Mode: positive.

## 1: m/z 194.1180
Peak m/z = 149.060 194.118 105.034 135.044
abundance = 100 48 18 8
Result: Composition C11H16NO2+; not identified further. Retention 2.1 min.
Fragment ions: 105.034 C7H5O+ (C4H11NO lost) | 135.044 C8H7O2+ (C3H9N lost) | 149.060 C9H9O2+ (C2H7N lost) | 194.118 precursor

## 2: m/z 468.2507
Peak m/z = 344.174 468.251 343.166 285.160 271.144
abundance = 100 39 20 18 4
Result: Unknown. Retention 2.6 min.

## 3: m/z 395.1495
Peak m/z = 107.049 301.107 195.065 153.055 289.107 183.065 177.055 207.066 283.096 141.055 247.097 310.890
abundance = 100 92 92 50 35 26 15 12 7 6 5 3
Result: Composition C23H23O6+; not identified further. Class: Diarylheptanoids. Retention 5.2 min.
Fragment ions: 107.049 C7H7O+ | 141.055 C7H9O3+ | 153.055 C8H9O3+ | 177.055 C10H9O3+ | 183.065 C9H11O4+ | 195.065 C10H11O4+ | 207.066 C11H11O4+ | 247.097 C14H15O4+ | 283.096 C17H15O4+ | 289.107 C16H17O5+ | 301.107 C17H17O5+ (C6H6O lost)

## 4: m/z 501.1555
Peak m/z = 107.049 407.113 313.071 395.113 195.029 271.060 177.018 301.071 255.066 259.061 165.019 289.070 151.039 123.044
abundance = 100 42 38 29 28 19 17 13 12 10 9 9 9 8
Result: Likely formula C29H24O8 ([M+H]+, ion C29H25O8+). Class: Diarylheptanoids. Retention 4.8 min.
Possible structures for C29H24O8 [M+H]+ (probability): gericudranin D, O=C1c2c(O)c(Cc3ccc(O)cc3)c(O)c(Cc3ccc(O)cc3)c2OC(c2ccc(O)cc2)C1O: 0.14 | not listed: 0.86
Fragment ions: 107.049 C7H7O+ | 123.044 C7H7O2+ | 151.039 C8H7O3+ | 165.019 C8H5O4+ | 177.018 C9H5O4+ | 195.029 C9H7O5+ | 255.066 C15H11O4+ | 259.061 C14H11O5+ | 271.060 C15H11O5+ | 289.070 C15H13O6+ | 301.071 C16H13O6+ | 313.071 C17H13O6+ | 395.113 C22H19O7+ | 407.113 C23H19O7+ (C6H6O lost)

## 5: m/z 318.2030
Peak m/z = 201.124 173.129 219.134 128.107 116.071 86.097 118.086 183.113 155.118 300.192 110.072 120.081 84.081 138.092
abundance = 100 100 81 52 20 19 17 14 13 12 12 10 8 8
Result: Likely formula C14H27N3O5 ([M+H]+, ion C14H28N3O5+). Retention 2.0 min.
Possible structures for C14H27N3O5 [M+H]+ (probability): Val-Thr-Val, CC(C)C(N)C(=O)NC(C(=O)NC(C(=O)O)C(C)C)C(C)O: 0.24 | not listed: 0.76
Fragment ions: 84.081 C5H10N+ | 86.097 C5H12N+ | 110.072 C5H8N3+ | 116.071 C5H10NO2+ | 118.086 C5H12NO2+ | 120.081 C8H10N+ | 128.107 C7H14NO+ | 138.092 C8H12NO+ | 155.118 C8H15N2O+ | 173.129 C8H17N2O2+ | 183.113 C9H15N2O2+ | 201.124 C9H17N2O3+ | 219.134 C9H19N2O4+ (C5H9NO lost) | 300.192 C14H26N3O4+ (H2O lost)

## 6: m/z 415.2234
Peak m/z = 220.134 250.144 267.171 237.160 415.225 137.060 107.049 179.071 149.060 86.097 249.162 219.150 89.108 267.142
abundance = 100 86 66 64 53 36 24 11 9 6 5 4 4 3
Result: Likely formula C23H30N2O5 ([M+H]+, ion C23H31N2O5+). Class: Phenols. Retention 2.6 min.
Possible structures for C23H30N2O5 [M+H]+ (probability): COc1cc(CCC(=O)NCCCCNC(=O)CCc2ccc(O)cc2)ccc1O (in silico): 0.20 | not listed: 0.80
Fragment ions: 86.097 C5H12N+ | 107.049 C7H7O+ | 137.060 C8H9O2+ | 149.060 C9H9O2+ | 179.071 C10H11O3+ | 219.150 C13H19N2O+ | 220.134 C13H18NO2+ | 237.160 C13H21N2O2+ | 250.144 C14H20NO3+ | 267.171 C14H23N2O3+ | 415.225 precursor

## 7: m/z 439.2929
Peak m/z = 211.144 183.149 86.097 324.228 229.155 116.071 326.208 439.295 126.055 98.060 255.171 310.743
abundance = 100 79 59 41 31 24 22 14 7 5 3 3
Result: Likely formula C22H38N4O5 ([M+H]+, ion C22H39N4O5+). Retention 2.4 min.
Possible structures for C22H38N4O5 [M+H]+ (probability): CC(C)CC(N)C(=O)N1CCCC1C(=O)NC(CC(C)C)C(=O)N1CCCC1C(=O)O (in silico): 0.07 | CCC(C)C(N)C(=O)N1CCCC1C(=O)NC(CC(C)C)C(=O)N1CCCC1C(=O)O (in silico): 0.04 | CCC(C)C(NC(=O)C1CCCN1C(=O)C(N)CC(C)C)C(=O)N1CCCC1C(=O)O (in silico): 0.03 | not listed: 0.86
Fragment ions: 86.097 C5H12N+ | 98.060 C5H8NO+ | 116.071 C5H10NO2+ | 126.055 C6H8NO2+ | 183.149 C10H19N2O+ | 211.144 C11H19N2O2+ | 229.155 C11H21N2O3+ | 324.228 C17H30N3O3+ | 326.208 C16H28N3O4+ | 439.295 precursor

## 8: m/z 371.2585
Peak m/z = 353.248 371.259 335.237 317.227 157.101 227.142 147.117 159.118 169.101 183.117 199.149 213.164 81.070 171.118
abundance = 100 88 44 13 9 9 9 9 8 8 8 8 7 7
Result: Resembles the [M+H-H2O]+ spectrum of 12-Ketolithocholic acid (CC(CCC(=O)O)C1CCC2C3CCC4CC(O)CCC4(C)C3CC(=O)C12C, m/z 373.2737); the precursor differs by -H2. 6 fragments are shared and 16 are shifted. Ion formula C24H35O3+. The link is tentative. Retention 4.0 min.
Fragment ions: 81.070 C6H9+ | 147.117 C11H15+ | 157.101 C12H13+ | 159.118 C12H15+ | 171.118 C13H15+ | 183.117 C14H15+ | 199.149 C15H19+ | 213.164 C16H21+ | 317.227 C24H29+ (3 H2O lost) | 335.237 C24H31O+ (2 H2O lost) | 353.248 C24H33O2+ (H2O lost) | 371.259 precursor

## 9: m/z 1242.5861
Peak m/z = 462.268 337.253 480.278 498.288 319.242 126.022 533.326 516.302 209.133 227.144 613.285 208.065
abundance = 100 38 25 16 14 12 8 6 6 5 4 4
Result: Unassigned. Retention 2.7 min.

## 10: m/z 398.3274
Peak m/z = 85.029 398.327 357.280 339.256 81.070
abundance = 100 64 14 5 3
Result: [M+H]+ of CAR 16:1, C23H43NO4 (rule-based lipid annotation). Retention 5.5 min.
Fragment ions: 85.029 C4H5O2+ | 398.327 precursor

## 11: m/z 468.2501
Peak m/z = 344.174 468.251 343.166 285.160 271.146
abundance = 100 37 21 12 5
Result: No confident match or formula. Retention 2.7 min.

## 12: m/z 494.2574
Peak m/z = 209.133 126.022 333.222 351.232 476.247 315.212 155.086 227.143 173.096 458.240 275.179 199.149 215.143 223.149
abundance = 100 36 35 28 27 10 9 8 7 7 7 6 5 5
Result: Composition C26H40NO6S+; not identified further. Class: Steroids and steroid derivatives. Retention 3.4 min.
Possible structures (probability): CC(CCC(=O)NCCS(=O)(=O)O)C1CCC2C3C(O)CC4=CC(=O)CCC4(C)C3CC(O)C12C as [M+H-H2O]+ (in silico): 0.12 | CC(CCC(=O)NCCS(=O)(=O)O)C1CCC2C3C=CC4=CC(=O)CCC4(C)C3CC(O)C12C as [M+H]+ (in silico): 0.09 | not listed: 0.79
Fragment ions: 126.022 C2H8NO3S+ | 155.086 C12H11+ | 173.096 C12H13O+ | 199.149 C15H19+ | 209.133 C16H17+ | 215.143 C15H19O+ | 223.149 C17H19+ | 227.143 C16H19O+ | 315.212 C24H27+ | 333.222 C24H29O+ | 351.232 C24H31O2+ | 476.247 C26H38NO5S+ (H2O lost)

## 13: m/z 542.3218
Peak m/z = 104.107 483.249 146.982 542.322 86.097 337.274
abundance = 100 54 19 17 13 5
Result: Composition C26H50NNaO7P+; not identified further. Class: Glycerophospholipids. Retention 5.6 min.
Fragment ions: 86.097 C5H12N+ | 104.107 C5H14NO+ | 146.982 C2H5NaO4P+ | 337.274 C21H37O3+ | 483.249 C23H41NaO7P+ (C3H9N lost) | 542.322 precursor

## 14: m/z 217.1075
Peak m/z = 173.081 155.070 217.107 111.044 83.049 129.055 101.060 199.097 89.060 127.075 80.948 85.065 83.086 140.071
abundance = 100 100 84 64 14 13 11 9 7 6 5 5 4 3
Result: Composition C10H17O5+; not identified further. Retention 2.5 min.
Fragment ions: 83.049 C5H7O+ | 85.065 C5H9O+ | 89.060 C4H9O2+ | 101.060 C5H9O2+ | 111.044 C6H7O2+ | 127.075 C7H11O2+ (C3H6O3 lost) | 129.055 C6H9O3+ (C4H8O2 lost) | 155.070 C8H11O3+ (C2H6O2 lost) | 173.081 C8H13O4+ (C2H4O lost) | 199.097 C10H15O4+ (H2O lost) | 217.107 precursor

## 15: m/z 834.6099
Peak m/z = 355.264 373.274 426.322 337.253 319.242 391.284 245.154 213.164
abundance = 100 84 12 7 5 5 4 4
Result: Composition C48H84NO10+; not identified further. Retention 4.4 min.
Fragment ions: 213.164 C16H21+ | 245.154 C16H21O2+ | 319.242 C24H31+ | 337.253 C24H33O+ | 355.264 C24H35O2+ | 373.274 C24H37O3+ | 391.284 C24H39O4+ | 426.322 C24H44NO5+

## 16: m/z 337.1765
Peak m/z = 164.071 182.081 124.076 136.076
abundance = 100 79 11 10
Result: Composition C17H25N2O5+; not identified further. This ion alone may not settle the call. Retention 2.6 min.
Fragment ions: 124.076 C7H10NO+ | 136.076 C8H10NO+ | 164.071 C9H10NO2+ | 182.081 C9H12NO3+

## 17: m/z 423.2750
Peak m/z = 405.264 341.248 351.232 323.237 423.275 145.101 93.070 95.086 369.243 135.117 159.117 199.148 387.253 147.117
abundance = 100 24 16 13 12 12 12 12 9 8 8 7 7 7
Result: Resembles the [M+H]+ spectrum of 12-Ketolithocholic acid (CC(CCC(=O)O)C1CCC2C3CCC4CC(O)CCC4(C)C3CC(=O)C12C, m/z 391.2843); the precursor differs by +O2. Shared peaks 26, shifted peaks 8. That gives C24H38O6 ([M+H]+). The formula is firmer than the structure. Retention 4.3 min.
Fragment ions: 93.070 C7H9+ | 95.086 C7H11+ | 135.117 C10H15+ | 145.101 C11H13+ | 147.117 C11H15+ | 159.117 C12H15+ | 199.148 C15H19+ | 341.248 C23H33O2+ (CH6O4 lost) | 351.232 C24H31O2+ (H8O4 lost) | 369.243 C24H33O3+ (3 H2O lost) | 387.253 C24H35O4+ (2 H2O lost) | 405.264 C24H37O5+ (H2O lost) | 423.275 precursor

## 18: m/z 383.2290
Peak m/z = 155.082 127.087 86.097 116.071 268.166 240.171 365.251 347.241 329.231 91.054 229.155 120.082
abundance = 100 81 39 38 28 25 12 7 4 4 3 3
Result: Likely formula C18H30N4O5 ([M+H]+, ion C18H31N4O5+). Class: Polypeptides. Retention 2.2 min.
Possible structures for C18H30N4O5 [M+H]+ (probability): CCC(C)C(NC(=O)C1CCCN1C(=O)CN)C(=O)N1CCCC1C(=O)O: 0.18 | CC(C)CC(NC(=O)C1CCCN1C(=O)CN)C(=O)N1CCCC1C(=O)O (in silico): 0.08 | not listed: 0.74
Fragment ions: 86.097 C5H12N+ | 116.071 C5H10NO2+ | 127.087 C6H11N2O+ | 155.082 C7H11N2O2+ | 240.171 C12H22N3O2+ | 268.166 C13H22N3O3+

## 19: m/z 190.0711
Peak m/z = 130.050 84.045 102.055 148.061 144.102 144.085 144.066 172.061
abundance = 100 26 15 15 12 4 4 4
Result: N-acetyl-dl-glutamic acid, C7H11NO5, [M+H]+, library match (level 2). SMILES OC(=O)CCC(NC(C)=O)C(=O)O. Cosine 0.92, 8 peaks. Retention 0.6 min.
Fragment ions: 84.045 C4H6NO+ | 102.055 C4H8NO2+ (C3H4O3 lost) | 130.050 C5H8NO3+ (C2H4O2 lost) | 144.066 C6H10NO3+ (CH2O2 lost) | 148.061 C5H10NO4+ (C2H2O lost) | 172.061 C7H10NO4+ (H2O lost)

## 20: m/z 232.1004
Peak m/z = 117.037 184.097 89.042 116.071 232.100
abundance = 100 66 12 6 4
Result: Composition C10H18NO3S+; not identified further. Class: Carboxylic acids and derivatives. Retention 2.4 min.
Fragment ions: 89.042 C4H9S+ | 116.071 C5H10NO2+ | 117.037 C5H9OS+ | 184.097 C9H14NO3+ (CH4S lost) | 232.100 precursor

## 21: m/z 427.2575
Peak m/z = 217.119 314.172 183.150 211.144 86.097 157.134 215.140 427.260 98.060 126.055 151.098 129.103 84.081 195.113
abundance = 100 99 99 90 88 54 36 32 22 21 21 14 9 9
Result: Likely formula C20H34N4O6 ([M+H]+, ion C20H35N4O6+). Class: Polypeptides. Retention 2.0 min.
Possible structures for C20H34N4O6 [M+H]+ (probability): CC(C)CC(N)C(=O)N1CCCC1C(=O)N1CCCC1C(=O)NC(C(=O)O)C(C)O (in silico): 0.12 | CCC(C)C(N)C(=O)N1CCCC1C(=O)N1CCCC1C(=O)NC(C(=O)O)C(C)O (in silico): 0.08 | not listed: 0.80
Fragment ions: 84.081 C5H10N+ | 86.097 C5H12N+ | 98.060 C5H8NO+ | 126.055 C6H8NO2+ | 129.103 C6H13N2O+ | 151.098 C7H11N4+ | 157.134 C8H17N2O+ | 183.150 C10H19N2O+ | 195.113 C10H15N2O2+ | 211.144 C11H19N2O2+ | 215.140 C10H19N2O3+ | 217.119 C9H17N2O4+ | 314.172 C14H24N3O5+ | 427.260 precursor

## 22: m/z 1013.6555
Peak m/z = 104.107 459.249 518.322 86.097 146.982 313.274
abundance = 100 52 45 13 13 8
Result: Composition C48H100N2NaO14P2+; not identified further. Class: Glycerophospholipids. Retention 5.9 min.
Fragment ions: 86.097 C5H12N+ | 104.107 C5H14NO+ | 146.982 C2H5NaO4P+ | 518.322 C24H50NNaO7P+

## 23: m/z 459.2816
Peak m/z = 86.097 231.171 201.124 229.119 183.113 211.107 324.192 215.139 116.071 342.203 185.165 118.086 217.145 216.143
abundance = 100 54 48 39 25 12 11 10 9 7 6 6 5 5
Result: Likely formula C21H38N4O7 ([M+H]+, ion C21H39N4O7+). Class: Polypeptides. Retention 2.2 min.
Possible structures for C21H38N4O7 [M+H]+ (probability): CC(C)CC(NC(=O)C(NC(=O)C(N)CCC(=O)O)C(C)C)C(=O)NC(C(=O)O)C(C)C (in silico): 0.16 | not listed: 0.84
Fragment ions: 86.097 C5H12N+ | 116.071 C5H10NO2+ | 118.086 C5H12NO2+ | 183.113 C9H15N2O2+ | 185.165 C10H21N2O+ | 201.124 C9H17N2O3+ | 211.107 C10H15N2O3+ | 215.139 C10H19N2O3+ | 217.145 C12H17N4+ | 229.119 C10H17N2O4+ | 231.171 C11H23N2O3+ | 324.192 C16H26N3O4+ | 342.203 C16H28N3O5+

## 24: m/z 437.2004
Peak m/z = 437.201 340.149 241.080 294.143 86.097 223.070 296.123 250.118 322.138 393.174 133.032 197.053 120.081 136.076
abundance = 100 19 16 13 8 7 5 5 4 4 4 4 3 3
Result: Likely formula C18H30N4O7 ([M+Na]+, ion C18H30N4NaO7+). Retention 2.1 min.
Fragment ions: 86.097 C5H12N+ | 120.081 C8H10N+ | 136.076 C8H10NO+ | 223.070 C8H12N2NaO4+ | 241.080 C8H14N2NaO5+ | 294.143 C12H21N3NaO4+ | 296.123 C11H19N3NaO5+ | 322.138 C13H21N3NaO5+ | 340.149 C13H23N3NaO6+ (C5H7NO lost) | 393.174 C16H26N4NaO6+ (C2H4O lost) | 437.201 precursor

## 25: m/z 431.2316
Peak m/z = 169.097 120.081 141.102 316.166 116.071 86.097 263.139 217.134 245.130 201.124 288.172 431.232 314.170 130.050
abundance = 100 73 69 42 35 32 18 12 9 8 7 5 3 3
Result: Likely formula C22H30N4O5 ([M+H]+, ion C22H31N4O5+). Class: Polypeptides. Retention 2.2 min.
Possible structures for C22H30N4O5 [M+H]+ (probability): CC(N)C(=O)N1CCCC1C(=O)NC(Cc1ccccc1)C(=O)N1CCCC1C(=O)O (in silico): 0.22 | not listed: 0.78
Fragment ions: 86.097 C5H12N+ | 116.071 C5H10NO2+ | 120.081 C8H10N+ | 141.102 C7H13N2O+ | 169.097 C8H13N2O2+ | 201.124 C9H17N2O3+ | 217.134 C13H17N2O+ | 245.130 C14H17N2O2+ | 263.139 C14H19N2O3+ | 288.172 C16H22N3O2+ | 316.166 C17H22N3O3+ | 431.232 precursor

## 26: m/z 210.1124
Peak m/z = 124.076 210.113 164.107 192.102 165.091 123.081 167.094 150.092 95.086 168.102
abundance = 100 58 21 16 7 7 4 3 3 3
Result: Likely formula C11H15NO3 ([M+H]+, ion C11H16NO3+). Retention 2.6 min.
Fragment ions: 123.081 C8H11O+ (C3H5NO2 lost) | 124.076 C7H10NO+ (C4H6O2 lost) | 164.107 C10H14NO+ (CH2O2 lost) | 165.091 C10H13O2+ (CH3NO lost) | 192.102 C11H14NO2+ (H2O lost) | 210.113 precursor

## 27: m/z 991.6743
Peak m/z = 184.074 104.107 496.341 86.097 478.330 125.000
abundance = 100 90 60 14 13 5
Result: Composition C48H101N2O14P2+; not identified further. Class: Glycerophospholipids. Retention 5.9 min.
Fragment ions: 86.097 C5H12N+ | 104.107 C5H14NO+ | 125.000 C2H6O4P+ | 184.074 C5H15NO4P+ | 478.330 C24H49NO6P+ | 496.341 C24H51NO7P+

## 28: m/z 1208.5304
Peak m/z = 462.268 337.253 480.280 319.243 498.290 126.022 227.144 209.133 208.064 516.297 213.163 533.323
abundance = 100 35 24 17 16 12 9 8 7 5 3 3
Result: Unassigned. Retention 2.8 min.

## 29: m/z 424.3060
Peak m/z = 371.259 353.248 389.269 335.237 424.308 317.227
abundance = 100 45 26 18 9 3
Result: Composition C24H42NO5+; not identified further. Class: Steroids and steroid derivatives. Retention 4.4 min.
Fragment ions: 335.237 C24H31O+ (H11NO4 lost) | 353.248 C24H33O2+ (H9NO3 lost) | 371.259 C24H35O3+ (2 H2O + NH3 lost) | 389.269 C24H37O4+ (H2O + NH3 lost) | 424.308 precursor

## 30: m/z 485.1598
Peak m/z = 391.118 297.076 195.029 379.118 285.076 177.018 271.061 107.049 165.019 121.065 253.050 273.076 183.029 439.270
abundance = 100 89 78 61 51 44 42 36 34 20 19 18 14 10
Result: Likely formula C29H24O7 ([M+H]+, ion C29H25O7+). Class: Diarylheptanoids. Retention 5.5 min.
Fragment ions: 107.049 C7H7O+ | 121.065 C8H9O+ | 165.019 C8H5O4+ | 177.018 C9H5O4+ | 183.029 C8H7O5+ | 195.029 C9H7O5+ | 253.050 C15H9O4+ | 271.061 C15H11O5+ | 273.076 C15H13O5+ | 285.076 C16H13O5+ | 297.076 C17H13O5+ | 379.118 C22H19O6+ | 391.118 C23H19O6+ (C6H6O lost)

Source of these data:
Sample origin: Mus musculus
MS platform: Q Exactive
Material: feces
Dataset: IHCair BSH mouse fecal QE
Keywords: mouse, fecal, hypoxia, bile salt hydrolase, bile
Accession: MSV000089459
